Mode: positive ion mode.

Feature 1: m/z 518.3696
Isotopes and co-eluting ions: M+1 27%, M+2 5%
57.0338 (5, C3H5O+), 159.0653 (100, C7H11O4+), 265.2527 (6, C18H33O+), 381.3003 (52, C23H41O4+ (loss of C4H11NO4))
Annotation: Ion formula C27H52NO8+; adduct and structure open. RT 0.9 min. CE 30.

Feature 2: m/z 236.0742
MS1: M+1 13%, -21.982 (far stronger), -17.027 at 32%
53.9442 (6), 141.0008 (15, C6H5O2S+ (loss of C6H9N)), 181.8319 (6), 198.1514 (6), 219.0481 (100, C12H11O2S+ (loss of NH3))
Annotation: [M+NH4]+ of C12H10O2S: Diphenylsulfone, O=S(=O)(c1ccccc1)c1ccccc1. RT 0.8 min. CE 30.
Ranked candidates for C12H10O2S [M+NH4]+: Diphenylsulfone, O=S(=O)(c1ccccc1)c1ccccc1 (0.90); something else (0.10)

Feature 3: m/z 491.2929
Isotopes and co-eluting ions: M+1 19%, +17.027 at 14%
57.0703 (100, C4H9+), 121.0649 (7, C8H9O+), 149.0963 (39, C10H13O+), 205.1593 (11, C14H21O+), 267.0418 (28, C12H12O5P+), 271.1100 (6, C13H20O4P+), 323.1046 (42, C16H20O5P+ (loss of C12H24)), 379.1674 (75, C20H28O5P+ (loss of C8H16)), 435.2300 (78, C24H36O5P+ (loss of C4H8)), 491.2920 (39, C28H44O5P+ (precursor))
Annotation: Ion C28H44O5P+, likely [M+H]+ of C28H43O5P; structure open. RT 0.8 min. CE 30.

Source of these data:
Sample origin: Arabidopsis thaliana
Mass spectrometer: Thermo Q Exactive HF hybrid Orbitrap
Method: HILIC amide, positive mode
Material: plant tissue
Dataset: Arabidopsis Nit1 knockout metabolomics
